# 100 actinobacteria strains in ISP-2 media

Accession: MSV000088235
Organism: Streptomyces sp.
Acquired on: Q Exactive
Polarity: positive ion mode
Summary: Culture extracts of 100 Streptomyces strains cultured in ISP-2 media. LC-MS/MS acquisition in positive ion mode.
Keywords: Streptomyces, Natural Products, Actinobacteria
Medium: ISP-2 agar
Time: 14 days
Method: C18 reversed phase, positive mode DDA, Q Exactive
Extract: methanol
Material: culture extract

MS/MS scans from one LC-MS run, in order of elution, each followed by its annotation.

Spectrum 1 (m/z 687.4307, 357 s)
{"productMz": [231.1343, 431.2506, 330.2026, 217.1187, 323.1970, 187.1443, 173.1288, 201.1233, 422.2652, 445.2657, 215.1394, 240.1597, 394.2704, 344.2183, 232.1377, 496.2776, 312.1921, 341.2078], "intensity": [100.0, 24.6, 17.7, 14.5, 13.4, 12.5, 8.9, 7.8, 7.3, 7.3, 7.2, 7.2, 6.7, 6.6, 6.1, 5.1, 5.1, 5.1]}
C32H59N6O10+; most likely C32H55N5O10 as [M+NH4]+. No structure assigned.
Peak formulas, by exact mass: 173.1288 = C8H17N2O2+; 187.1443 = C9H19N2O2+; 215.1394 = C10H19N2O3+; 240.1597 = C13H22NO3+; 312.1921 = C15H26N3O4+; 330.2026 = C15H28N3O5+; 344.2183 = C16H30N3O5+; 394.2704 = C21H36N3O4+; 422.2652 = C22H36N3O5+; 431.2506 = C19H35N4O7+; 445.2657 = C20H37N4O7+; 496.2776 = C23H38N5O7+

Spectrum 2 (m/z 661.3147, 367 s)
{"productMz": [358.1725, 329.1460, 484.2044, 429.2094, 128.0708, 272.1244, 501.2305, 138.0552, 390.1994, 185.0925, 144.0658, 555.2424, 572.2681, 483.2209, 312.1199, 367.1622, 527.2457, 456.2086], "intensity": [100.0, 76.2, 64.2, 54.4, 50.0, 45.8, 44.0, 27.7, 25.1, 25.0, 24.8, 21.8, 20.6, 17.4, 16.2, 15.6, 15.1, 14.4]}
C26H45N8O12+; most likely C26H44N8O12 as [M+H]+. No structure assigned. Class: Carboxylic acids and derivatives.
Peak formulas, by exact mass: 128.0708 = C6H10NO2+; 138.0552 = C7H8NO2+; 144.0658 = C6H10NO3+; 185.0925 = C8H13N2O3+; 367.1622 = C16H23N4O6+; 390.1994 = C15H28N5O7+; 484.2044 = C20H30N5O9+; 527.2457 = C22H35N6O9+; 555.2424 = C23H35N6O10+; 572.2681 = C23H38N7O10+ loss of C3H7NO2

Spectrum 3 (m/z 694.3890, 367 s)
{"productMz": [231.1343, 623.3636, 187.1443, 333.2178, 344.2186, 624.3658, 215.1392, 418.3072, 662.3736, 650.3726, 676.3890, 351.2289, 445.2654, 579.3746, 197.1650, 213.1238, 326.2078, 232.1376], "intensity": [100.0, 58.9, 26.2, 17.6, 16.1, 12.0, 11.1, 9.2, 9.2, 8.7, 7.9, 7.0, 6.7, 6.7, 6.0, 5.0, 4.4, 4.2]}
Formula only (level 4): C40H48FN7O3, [M+H]+.
Peak formulas, by exact mass: 187.1443 = C9H19N2O2+; 197.1650 = C11H21N2O+; 213.1238 = C10H17N2O3+; 215.1392 = C10H19N2O3+; 231.1343 = C11H15N6+; 326.2078 = C17H24N7+; 333.2178 = C19H29N2O3+; 344.2186 = C17H26N7O+

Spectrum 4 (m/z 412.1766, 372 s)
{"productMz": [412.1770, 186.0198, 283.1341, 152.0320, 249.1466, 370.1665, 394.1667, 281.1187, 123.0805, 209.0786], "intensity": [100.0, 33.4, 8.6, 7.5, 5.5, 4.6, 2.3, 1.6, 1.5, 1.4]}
C18H31NNaO6S+; most likely C18H31NO6S as [M+Na]+. No structure assigned. Class: Carboxylic acids and derivatives.
Peak formulas, by exact mass: 123.0805 = C8H11O+; 152.0320 = C5H7NNaO3+; 186.0198 = C5H9NNaO3S+; 209.0786 = C9H14NaO4+; 249.1466 = C13H22NaO3+; 281.1187 = C13H22NaO3S+; 283.1341 = C13H24NaO3S+; 370.1665 = C16H29NNaO5S+ loss of C2H2O; 394.1667 = C18H29NNaO5S+ loss of H2O; 412.1770 = C18H31NNaO6S+ precursor

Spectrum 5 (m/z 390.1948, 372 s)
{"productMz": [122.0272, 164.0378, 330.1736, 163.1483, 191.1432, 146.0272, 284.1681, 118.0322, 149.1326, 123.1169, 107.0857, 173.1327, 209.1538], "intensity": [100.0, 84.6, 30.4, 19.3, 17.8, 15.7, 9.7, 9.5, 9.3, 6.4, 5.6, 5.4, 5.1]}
C18H32NO6S+; most likely C18H31NO6S as [M+H]+. No structure assigned. Class: Carboxylic acids and derivatives.
Peak formulas, by exact mass: 107.0857 = C8H11+; 118.0322 = C4H8NOS+; 122.0272 = C3H8NO2S+; 123.1169 = C9H15+; 146.0272 = C5H8NO2S+; 149.1326 = C11H17+; 163.1483 = C12H19+; 164.0378 = C5H10NO3S+; 173.1327 = C13H17+; 191.1432 = C13H19O+; 209.1538 = C13H21O2+; 284.1681 = C15H26NO2S+; 330.1736 = C16H28NO4S+ loss of C2H4O2
